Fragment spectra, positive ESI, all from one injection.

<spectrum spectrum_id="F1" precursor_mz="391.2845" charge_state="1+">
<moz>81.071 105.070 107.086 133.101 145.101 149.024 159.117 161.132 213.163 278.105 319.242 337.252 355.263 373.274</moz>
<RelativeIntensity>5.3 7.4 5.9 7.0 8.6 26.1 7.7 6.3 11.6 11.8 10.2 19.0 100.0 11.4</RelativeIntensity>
<ion>"C6H9+" "C8H9+" "C8H11+" "C10H13+" "C11H13+" "C8H5O3+" "C12H15+" "C12H17+" "C16H21+" "" "C24H31+ loss of H8O4" "C24H33O+ loss of 3 H2O" "C24H35O2+ loss of 2 H2O" "C24H37O3+ loss of H2O"</ion>
</spectrum>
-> Ion formula C24H39O4+; adduct and structure open. Class: Steroids and steroid derivatives. It comes off at 313 s.

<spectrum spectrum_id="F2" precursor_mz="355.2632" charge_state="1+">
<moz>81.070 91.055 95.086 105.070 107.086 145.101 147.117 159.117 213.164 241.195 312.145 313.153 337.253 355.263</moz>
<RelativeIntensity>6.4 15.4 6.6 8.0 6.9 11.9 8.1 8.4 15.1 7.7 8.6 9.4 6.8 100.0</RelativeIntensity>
<ion>"C6H9+" "C7H7+" "C7H11+" "C8H9+" "C8H11+" "C11H13+" "C11H15+" "C12H15+" "C16H21+" "C18H25+" "" "" "C24H33O+ loss of H2O" "precursor"</ion>
</spectrum>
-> Ion formula C24H35O2+; adduct and structure open. May be an in-source fragment. May be an in-source fragment of F1. It comes off at 314 s.

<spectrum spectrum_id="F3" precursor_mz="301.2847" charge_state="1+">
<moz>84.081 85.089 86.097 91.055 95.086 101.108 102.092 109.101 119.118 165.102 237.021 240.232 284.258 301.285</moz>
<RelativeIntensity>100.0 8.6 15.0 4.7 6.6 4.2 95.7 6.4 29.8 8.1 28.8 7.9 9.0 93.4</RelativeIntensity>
<ion>"C5H10N+" "" "" "" "C7H11+" "C5H13N2+" "C5H12NO+" "C8H13+" "C5H15N2O+" "" "" "" "" "precursor"</ion>
</spectrum>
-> Level 3: related to the [M+H]+ ion of Lys-C12:0, CCCCCCCCCCCC(=O)NC(CCCCN)C(=O)O, with -CO (-27.9949 Da). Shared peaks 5, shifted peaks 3. Ion C17H37N2O2+, neutral C17H36N2O2. The scaffold is a hypothesis. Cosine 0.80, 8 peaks. It comes off at 318 s.

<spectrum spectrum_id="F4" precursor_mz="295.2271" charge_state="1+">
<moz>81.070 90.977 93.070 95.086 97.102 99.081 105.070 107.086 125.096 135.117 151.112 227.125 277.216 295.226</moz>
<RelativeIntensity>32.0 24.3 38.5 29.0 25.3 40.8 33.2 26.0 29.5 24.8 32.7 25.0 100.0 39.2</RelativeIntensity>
<ion>"C6H9+" "" "C7H9+" "C7H11+" "C7H13+" "C6H11O+" "C8H9+" "C8H11+" "C8H13O+" "C10H15+" "C10H15O+" "" "C18H29O2+ loss of H2O" "precursor"</ion>
</spectrum>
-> Ion formula C18H31O3+; adduct and structure open. It comes off at 320 s.

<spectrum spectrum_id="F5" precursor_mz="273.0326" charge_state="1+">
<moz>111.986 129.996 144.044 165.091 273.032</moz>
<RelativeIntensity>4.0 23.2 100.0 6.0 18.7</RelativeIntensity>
<ion>"C4H2NOS+" "C4H4NO2S+" "C9H6NO+" "" "precursor"</ion>
</spectrum>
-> Ion formula C13H9N2O3S+; adduct and structure open. Class: Indoles and derivatives. It comes off at 326 s.

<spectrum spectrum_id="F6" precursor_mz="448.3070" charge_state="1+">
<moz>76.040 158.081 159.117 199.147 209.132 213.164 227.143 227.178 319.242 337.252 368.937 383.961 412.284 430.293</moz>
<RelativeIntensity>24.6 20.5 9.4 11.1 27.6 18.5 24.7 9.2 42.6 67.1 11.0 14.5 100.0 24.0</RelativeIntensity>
<ion>"C2H6NO2+" "C7H12NO3+ (*C(C)CCC(=O)NCC(=O)O)" "C12H15+" "C15H19+" "C16H17+" "C16H21+" "C16H19O+" "" "C24H31+" "C24H33O+" "" "" "C26H38NO3+ loss of 2 H2O" "C26H40NO4+ loss of H2O"</ion>
</spectrum>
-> [M+H-H2O]+ of glycocholic acid (C26H43NO6); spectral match. CC(CCC(=O)NCC(=O)O)C1CCC2C3C(O)CC4CC(O)CCC4(C)C3CC(O)C12C No standard was run, so an isomer is possible. Compound class: Steroids and steroid derivatives. It comes off at 328 s.

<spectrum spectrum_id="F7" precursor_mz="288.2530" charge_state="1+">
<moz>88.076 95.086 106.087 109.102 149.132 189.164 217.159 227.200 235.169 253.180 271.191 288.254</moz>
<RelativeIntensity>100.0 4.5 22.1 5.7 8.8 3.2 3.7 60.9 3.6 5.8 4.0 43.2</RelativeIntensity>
<ion>"C4H10NO+" "C7H11+" "C4H12NO2+" "C8H13+" "C11H17+" "" "" "C14H27O2+ loss of C2H7NO" "" "" "" "precursor"</ion>
</spectrum>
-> Ion C16H34NO3+, likely [M+H]+ of C16H33NO3; structure open. Class: Fatty Acyls. It comes off at 329 s.

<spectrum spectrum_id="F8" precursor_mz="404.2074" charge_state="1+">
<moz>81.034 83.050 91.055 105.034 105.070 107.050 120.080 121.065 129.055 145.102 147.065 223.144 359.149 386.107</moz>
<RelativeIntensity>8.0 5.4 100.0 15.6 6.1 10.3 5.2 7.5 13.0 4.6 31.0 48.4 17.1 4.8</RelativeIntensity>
<ion>"C5H5O+" "C5H7O+" "C7H7+" "C7H5O+" "C8H9+" "C7H7O+" "" "C8H9O+" "C6H9O3+" "" "C6H11O4+" "" "C20H23O6+ loss of C2H7N" ""</ion>
</spectrum>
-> Ion formula C22H30NO6+; adduct and structure open. It comes off at 329 s.

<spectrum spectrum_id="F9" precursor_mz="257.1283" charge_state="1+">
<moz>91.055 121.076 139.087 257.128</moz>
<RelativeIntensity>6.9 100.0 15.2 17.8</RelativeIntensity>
<ion>"C7H7+" "C7H9N2+" "C7H11N2O+" "precursor"</ion>
</spectrum>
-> Ion formula C15H17N2O2+; adduct and structure open. It comes off at 330 s.

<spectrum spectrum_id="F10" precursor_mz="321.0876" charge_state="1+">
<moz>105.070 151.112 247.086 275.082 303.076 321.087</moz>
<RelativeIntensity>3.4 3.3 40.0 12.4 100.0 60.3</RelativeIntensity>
<ion>"" "" "C16H11N2O+ loss of C2H2O3" "C17H11N2O2+ loss of CH2O2" "C18H11N2O3+ loss of H2O" "precursor"</ion>
</spectrum>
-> Ion C18H13N2O4+, likely [M+H]+ of C18H12N2O4; structure open. It comes off at 330 s.

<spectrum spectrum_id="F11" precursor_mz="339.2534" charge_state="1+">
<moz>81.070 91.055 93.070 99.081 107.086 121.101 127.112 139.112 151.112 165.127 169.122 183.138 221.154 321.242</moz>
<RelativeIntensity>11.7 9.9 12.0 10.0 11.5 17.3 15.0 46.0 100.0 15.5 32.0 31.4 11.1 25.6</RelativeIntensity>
<ion>"C6H9+" "C7H7+" "C7H9+" "C6H11O+" "C8H11+" "C9H13+" "C8H15O+" "C9H15O+" "C10H15O+" "C11H17O+" "C10H17O2+" "C11H19O2+" "C14H21O2+" "C20H33O3+ loss of H2O"</ion>
</spectrum>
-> Ion formula C20H35O4+; adduct and structure open. It comes off at 330 s.

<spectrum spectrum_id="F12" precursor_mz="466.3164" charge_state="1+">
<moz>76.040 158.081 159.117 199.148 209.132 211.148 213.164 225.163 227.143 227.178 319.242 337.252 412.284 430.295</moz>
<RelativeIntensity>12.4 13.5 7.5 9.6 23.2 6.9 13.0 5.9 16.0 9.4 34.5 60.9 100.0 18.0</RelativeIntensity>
<ion>"C2H6NO2+" "C7H12NO3+ (*C(C)CCC(=O)NCC(=O)O)" "C12H15+" "C15H19+" "C16H17+" "C16H19+" "C16H21+" "C17H21+" "C16H19O+" "C17H23+" "C24H31+" "C24H33O+" "C26H38NO3+ loss of 3 H2O" "C26H40NO4+ loss of 2 H2O"</ion>
</spectrum>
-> C26H43NO6, seen as [M+H]+. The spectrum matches glycocholic acid, CC(CCC(=O)NCC(=O)O)C1CCC2C3C(O)CC4CC(O)CCC4(C)C3CC(O)C12C (MSI level 2). Class: Lipids and lipid-like molecules > Steroids and steroid derivatives. It comes off at 330 s.

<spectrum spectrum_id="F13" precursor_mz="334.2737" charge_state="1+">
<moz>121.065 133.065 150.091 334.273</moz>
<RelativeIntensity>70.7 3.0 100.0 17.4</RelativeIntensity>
<ion>"C8H9O+" "" "C9H12NO+" "precursor"</ion>
</spectrum>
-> Ion C21H36NO2+, likely [M+H]+ of C21H35NO2; structure open. Class: Phenols. It comes off at 332 s.
Structure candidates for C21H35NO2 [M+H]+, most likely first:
- CCCCCCCCCCC(=O)CCNCCc1ccc(O)cc1 (in silico) 12%
- other 88%

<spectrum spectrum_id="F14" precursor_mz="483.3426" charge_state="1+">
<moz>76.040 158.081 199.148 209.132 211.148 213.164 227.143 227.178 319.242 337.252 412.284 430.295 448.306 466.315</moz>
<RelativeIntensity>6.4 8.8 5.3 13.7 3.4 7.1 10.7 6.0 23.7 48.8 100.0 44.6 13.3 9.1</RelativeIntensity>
<ion>"C2H6NO2+" "C7H12NO3+" "C15H19+" "C16H17+" "C16H19+" "C16H21+" "C16H19O+" "C17H23+" "C24H31+" "C24H33O+" "C26H38NO3+ loss of H9NO3" "C26H40NO4+ loss of 2 H2O + NH3" "" ""</ion>
</spectrum>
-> Formula C26H43NO6, ion [M+NH4]+. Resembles glycocholic acid (CC(CCC(=O)NCC(=O)O)C1CCC2C3C(O)CC4CC(O)CCC4(C)C3CC(O)C12C) but not peak for peak; possibly an isomer. Compound class: Steroids and steroid derivatives. It comes off at 332 s.

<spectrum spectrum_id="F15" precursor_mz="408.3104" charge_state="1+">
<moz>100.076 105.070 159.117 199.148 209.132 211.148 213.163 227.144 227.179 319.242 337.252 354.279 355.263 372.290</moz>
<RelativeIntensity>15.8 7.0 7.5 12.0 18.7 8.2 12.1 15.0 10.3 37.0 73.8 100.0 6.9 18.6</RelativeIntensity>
<ion>"C5H10NO+" "C8H9+" "C12H15+" "C15H19+" "C16H17+" "C16H19+" "C16H21+" "" "" "C24H31+ loss of H11NO4" "C24H33O+ loss of H9NO3" "C24H36NO+ loss of 3 H2O" "C24H35O2+ loss of 2 H2O + NH3" "C24H38NO2+ loss of 2 H2O"</ion>
</spectrum>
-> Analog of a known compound (CC(CCC(=O)OCCN)C1CCC2C3C(O)CC4CC(O)CCC4(C)C3CC(O)C12C); mass difference -44.0262, -C2H4O. (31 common, 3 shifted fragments) So [M+H]+ of C24H41NO4. The formula is firmer than the structure. It comes off at 333 s.

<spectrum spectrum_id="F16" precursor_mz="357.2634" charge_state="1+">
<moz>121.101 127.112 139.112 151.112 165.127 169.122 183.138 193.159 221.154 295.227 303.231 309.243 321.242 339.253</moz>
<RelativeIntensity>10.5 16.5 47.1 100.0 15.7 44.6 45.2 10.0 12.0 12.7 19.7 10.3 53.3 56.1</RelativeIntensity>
<ion>"C9H13+" "C8H15O+" "C9H15O+" "C10H15O+" "C11H17O+" "C10H17O2+" "C11H19O2+" "C13H21O+" "" "C18H31O3+ loss of C2H6O2" "C20H31O2+ loss of 3 H2O" "C19H33O3+ loss of CH4O2" "C20H33O3+ loss of 2 H2O" "C20H35O4+ loss of H2O"</ion>
</spectrum>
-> Ion C20H37O5+, likely [M+H]+ of C20H36O5; structure open. It comes off at 333 s.
Structure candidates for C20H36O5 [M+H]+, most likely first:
- Lagochilin, CC1CCC2C(C)(CO)C(O)CCC2(C)C12CCC(CO)(CCO)O2 9%
- CC(C)(O)C1CCC(C)(C2CCC(C3(C)CCC(C(C)(C)O)O3)O2)O1 4%
- other 87%

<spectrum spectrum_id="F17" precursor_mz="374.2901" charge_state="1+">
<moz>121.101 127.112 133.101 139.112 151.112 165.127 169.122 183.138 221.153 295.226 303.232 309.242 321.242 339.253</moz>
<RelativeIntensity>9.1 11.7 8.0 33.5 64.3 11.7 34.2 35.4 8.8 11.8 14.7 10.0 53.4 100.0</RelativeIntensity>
<ion>"C9H13+" "C8H15O+" "C10H13+" "C9H15O+" "C10H15O+" "C11H17O+" "C10H17O2+" "C11H19O2+" "" "C18H31O3+ loss of C2H9NO2" "C20H31O2+ loss of H9NO3" "C19H33O3+ loss of CH7NO2" "C20H33O3+ loss of 2 H2O + NH3" "C20H35O4+ loss of H2O + NH3"</ion>
</spectrum>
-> Ion C20H40NO5+, likely [M+NH4]+ of C20H36O5; structure open. It comes off at 333 s.

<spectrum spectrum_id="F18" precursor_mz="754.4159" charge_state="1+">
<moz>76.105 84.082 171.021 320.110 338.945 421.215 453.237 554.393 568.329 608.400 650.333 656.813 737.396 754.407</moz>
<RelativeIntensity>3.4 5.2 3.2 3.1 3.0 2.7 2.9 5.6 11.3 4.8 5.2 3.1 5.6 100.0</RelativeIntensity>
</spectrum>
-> No annotation. It comes off at 333 s.

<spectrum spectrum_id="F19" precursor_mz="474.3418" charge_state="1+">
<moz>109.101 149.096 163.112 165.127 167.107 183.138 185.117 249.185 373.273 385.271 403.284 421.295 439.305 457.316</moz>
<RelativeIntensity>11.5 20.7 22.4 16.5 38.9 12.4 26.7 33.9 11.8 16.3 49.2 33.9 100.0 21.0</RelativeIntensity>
<ion>"C8H13+" "C10H13O+" "C11H15O+" "C11H17O+" "C10H15O2+" "C11H19O2+" "C10H17O3+" "C16H25O2+" "C24H37O3+" "" "C25H39O4+ loss of H9NO3" "C25H41O5+ loss of 2 H2O + NH3" "C25H43O6+ loss of H2O + NH3" "C25H45O7+ loss of NH3"</ion>
</spectrum>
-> Ion C25H48NO7+, likely [M+NH4]+ of C25H44O7; structure open. It comes off at 335 s.

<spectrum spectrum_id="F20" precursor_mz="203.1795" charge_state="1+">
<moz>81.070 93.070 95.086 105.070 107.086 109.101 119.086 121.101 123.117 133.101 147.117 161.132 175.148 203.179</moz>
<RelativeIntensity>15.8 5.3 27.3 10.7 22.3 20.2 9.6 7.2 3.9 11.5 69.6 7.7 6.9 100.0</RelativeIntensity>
<ion>"C6H9+" "C7H9+" "C7H11+" "C8H9+ loss of C7H14" "C8H11+ loss of C7H12" "C8H13+ loss of C7H10" "C9H11+ loss of C6H12" "C9H13+ loss of C6H10" "C9H15+ loss of C6H8" "C10H13+ loss of C5H10" "C11H15+ loss of C4H8" "C12H17+ loss of C3H6" "C13H19+ loss of C2H4" "precursor"</ion>
</spectrum>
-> Ion formula C15H23+; adduct and structure open. It comes off at 335 s.

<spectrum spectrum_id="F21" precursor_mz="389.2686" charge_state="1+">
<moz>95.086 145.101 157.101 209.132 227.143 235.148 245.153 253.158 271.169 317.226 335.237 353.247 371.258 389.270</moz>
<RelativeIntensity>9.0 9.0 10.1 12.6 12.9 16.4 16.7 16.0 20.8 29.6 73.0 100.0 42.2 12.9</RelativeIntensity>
<ion>"C7H11+" "C11H13+" "C12H13+" "C16H17+" "C16H19O+" "" "C16H21O2+" "" "C18H23O2+" "C24H29+ loss of H8O4" "C24H31O+ loss of 3 H2O" "C24H33O2+ loss of 2 H2O" "C24H35O3+ loss of H2O" "precursor"</ion>
</spectrum>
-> Ion formula C24H37O4+; adduct and structure open. Class: Steroids and steroid derivatives. It comes off at 337 s.

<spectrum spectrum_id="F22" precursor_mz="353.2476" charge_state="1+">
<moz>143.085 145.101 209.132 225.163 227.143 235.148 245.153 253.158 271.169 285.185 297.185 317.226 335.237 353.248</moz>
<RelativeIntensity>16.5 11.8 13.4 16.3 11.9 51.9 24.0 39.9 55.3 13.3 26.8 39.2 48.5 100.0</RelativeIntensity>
<ion>"C11H11+" "C11H13+" "C16H17+" "C17H21+" "C16H19O+" "C18H19+" "C16H21O2+" "C18H21O+" "C18H23O2+ loss of C6H10" "C19H25O2+ loss of C5H8" "C20H25O2+ loss of C4H8" "C24H29+ loss of 2 H2O" "C24H31O+ loss of H2O" "precursor"</ion>
</spectrum>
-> Ion formula C24H33O2+; adduct and structure open. Class: Steroids and steroid derivatives. It comes off at 337 s.

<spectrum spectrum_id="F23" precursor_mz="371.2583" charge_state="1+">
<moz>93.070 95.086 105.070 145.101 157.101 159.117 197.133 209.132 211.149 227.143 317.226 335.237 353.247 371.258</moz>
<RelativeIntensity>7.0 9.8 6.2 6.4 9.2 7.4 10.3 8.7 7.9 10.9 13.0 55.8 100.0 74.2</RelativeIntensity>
<ion>"C7H9+" "C7H11+" "C8H9+" "C11H13+" "C12H13+" "C12H15+" "C15H17+" "C16H17+" "C16H19+" "C16H19O+" "C24H29+ loss of 3 H2O" "C24H31O+ loss of 2 H2O" "C24H33O2+ loss of H2O" "precursor"</ion>
</spectrum>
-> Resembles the [M+H-H2O]+ spectrum of 12-Ketolithocholic acid (CC(CCC(=O)O)C1CCC2C3CCC4CC(O)CCC4(C)C3CC(=O)C12C, m/z 373.2737); the precursor differs by -H2. (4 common, 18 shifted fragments) That gives C24H35O3+. Treat the relationship as a lead only. Possibly an in-source product of F21. It comes off at 337 s.

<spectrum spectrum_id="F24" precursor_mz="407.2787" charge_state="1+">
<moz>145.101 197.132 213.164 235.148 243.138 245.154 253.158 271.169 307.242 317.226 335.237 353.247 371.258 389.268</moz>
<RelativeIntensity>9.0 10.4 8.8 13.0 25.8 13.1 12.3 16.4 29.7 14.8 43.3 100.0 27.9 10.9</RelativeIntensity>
<ion>"C11H13+" "C15H17+" "C16H21+" "" "" "C16H21O2+" "" "" "C23H31+" "C24H29+ loss of H10O5" "C24H31O+ loss of H8O4" "C24H33O2+ loss of 3 H2O" "C24H35O3+ loss of 2 H2O" "C24H37O4+ loss of H2O"</ion>
</spectrum>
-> Neutral formula C24H38O5 ([M+H]+); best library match 3-alpha-7-beta-12-keto, SMILES CC12CCC(O)CC1CC(O)C1C2CC(=O)C2(C)C(C(C)CCC(=O)O)CCC12. Compound class: Lipids and lipid-like molecules > Steroids and steroid derivatives. It comes off at 339 s.

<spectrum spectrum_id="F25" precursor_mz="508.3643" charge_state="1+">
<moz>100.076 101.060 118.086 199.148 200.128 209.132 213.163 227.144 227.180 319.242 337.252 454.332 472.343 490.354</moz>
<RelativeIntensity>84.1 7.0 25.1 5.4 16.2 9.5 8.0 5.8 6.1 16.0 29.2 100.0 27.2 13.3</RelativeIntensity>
<ion>"C5H10NO+" "C5H9O2+" "C5H12NO2+" "C15H19+" "C10H18NO3+" "C16H17+" "C16H21+" "C16H19O+" "C17H23+" "" "" "C29H44NO3+ loss of 3 H2O" "C29H46NO4+ loss of 2 H2O" "C29H48NO5+ loss of H2O"</ion>
</spectrum>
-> Ion C29H50NO6+, likely [M+H]+ of C29H49NO6; structure open. Class: Steroids and steroid derivatives. It comes off at 340 s.

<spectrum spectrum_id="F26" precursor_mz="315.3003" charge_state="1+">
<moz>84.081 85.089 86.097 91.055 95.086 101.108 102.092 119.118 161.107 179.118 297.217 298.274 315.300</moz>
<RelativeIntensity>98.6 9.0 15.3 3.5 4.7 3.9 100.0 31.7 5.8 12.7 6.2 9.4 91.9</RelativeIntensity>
<ion>"C5H10N+" "" "" "" "C7H11+" "C5H13N2+" "C5H12NO+" "C5H15N2O+" "" "" "" "" "precursor"</ion>
</spectrum>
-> Level 3: related to the [M+H]+ ion of Lys-C13:0, CCCCCCCCCCCCC(=O)NC(CCCCN)C(=O)O, with -CO (-27.9949 Da). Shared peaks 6, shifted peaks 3. Formula C18H38N2O2, [M+H]+. The link is tentative. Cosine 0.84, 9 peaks. It comes off at 340 s.

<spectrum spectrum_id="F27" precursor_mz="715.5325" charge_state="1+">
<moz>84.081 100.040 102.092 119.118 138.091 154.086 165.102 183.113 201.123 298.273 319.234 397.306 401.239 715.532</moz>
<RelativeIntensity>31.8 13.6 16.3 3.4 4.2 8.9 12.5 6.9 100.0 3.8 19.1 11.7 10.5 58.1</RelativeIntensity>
<ion>"C5H10N+" "C4H6NO2+" "C5H12NO+" "" "C8H12NO+" "C8H12NO2+" "C9H13N2O+" "C9H15N2O2+" "C9H17N2O3+" "" "C14H31N4O4+" "C22H41N2O4+" "C18H33N4O6+" "precursor"</ion>
</spectrum>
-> Ion C36H71N6O8+, likely [M+H]+ of C36H70N6O8; structure open. Class: Fatty Acyls. It comes off at 343 s.
Structure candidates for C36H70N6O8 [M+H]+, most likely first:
- CC(C)CCCCCCCCCC(=O)N(O)CCCCCNC(=O)CCC(=O)N(O)CCCCCNC(=O)CCC(=O)N(O)CCCCCN 24%
- CCCCCCCCCCCCC(=O)N(O)CCCCCNC(=O)CCC(=O)N(O)CCCCCNC(=O)CCC(=O)N(O)CCCCCN 14%
- other 62%

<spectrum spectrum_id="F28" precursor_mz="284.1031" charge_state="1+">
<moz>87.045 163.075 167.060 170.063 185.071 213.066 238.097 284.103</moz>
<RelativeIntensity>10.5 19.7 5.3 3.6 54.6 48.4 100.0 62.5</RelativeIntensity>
<ion>"C4H7O2+" "C10H11O2+" "C11H7N2+" "" "C11H9N2O+ loss of C4H5NO2" "C12H9N2O2+ loss of C3H5NO" "C14H12N3O+ loss of CH2O2" "precursor"</ion>
</spectrum>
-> Ion C15H14N3O3+, likely [M+H]+ of C15H13N3O3; structure open. It comes off at 344 s.
Structure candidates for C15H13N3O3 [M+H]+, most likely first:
- 2-(9H-pyrido[3,4-b]indole-3-carbonylamino)propanoic acid, CC(NC(=O)c1cc2c(cn1)[nH]c1ccccc12)C(=O)O 29%
- CC(NC(=O)c1nccc2c1[nH]c1ccccc12)C(=O)O (in silico) 15%
- other 56%

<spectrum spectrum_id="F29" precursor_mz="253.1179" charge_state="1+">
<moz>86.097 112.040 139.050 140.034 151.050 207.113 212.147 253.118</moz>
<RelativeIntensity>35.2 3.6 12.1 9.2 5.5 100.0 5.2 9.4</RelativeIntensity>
<ion>"C5H12N+" "" "C6H7N2O2+" "C6H6NO3+" "C7H7N2O2+" "C11H15N2O2+ loss of CH2O2" "" "precursor"</ion>
</spectrum>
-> Ion C12H17N2O4+, likely [M+H]+ of C12H16N2O4; structure open. Class: Carboxylic acids and derivatives. It comes off at 345 s.
Structure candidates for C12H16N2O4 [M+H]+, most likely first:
- CCC(C)C(NC(=O)c1ncccc1O)C(=O)O 16%
- other 84%

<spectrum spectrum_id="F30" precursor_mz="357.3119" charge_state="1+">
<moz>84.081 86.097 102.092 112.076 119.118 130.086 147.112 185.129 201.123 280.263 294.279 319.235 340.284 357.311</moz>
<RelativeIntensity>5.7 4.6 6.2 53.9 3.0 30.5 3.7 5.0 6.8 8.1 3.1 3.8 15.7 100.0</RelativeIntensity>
<ion>"C5H10N+" "C5H12N+" "C5H12NO+" "C6H10NO+" "C5H15N2O+" "C6H12NO2+" "C6H15N2O2+" "C9H17N2O2+" "C9H17N2O3+" "C18H34NO+ loss of C2H7NO2" "C19H36NO+ loss of CH5NO2" "" "C20H38NO3+ loss of NH3" "precursor"</ion>
</spectrum>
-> Ion C20H41N2O3+, likely [M+H]+ of C20H40N2O3; structure open. It comes off at 346 s.
Structure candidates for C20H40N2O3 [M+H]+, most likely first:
- Lys-C14:0, CCCCCCCCCCCCCC(=O)NC(CCCCN)C(=O)O 9%
- N6-myristoyl lysine, CCCCCCCCCCCCCC(=O)NCCCCC(N)C(=O)O 6%
- other 85%

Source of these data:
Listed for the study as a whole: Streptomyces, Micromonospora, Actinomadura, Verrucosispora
MS platform: Q Exactive
Run details: method: Q Exactive, C18, positive mode; strain: PTE-030; material: bacterial culture crude extract; extract: ethyl acetate; medium: medium A1; time: 7 days
Dataset: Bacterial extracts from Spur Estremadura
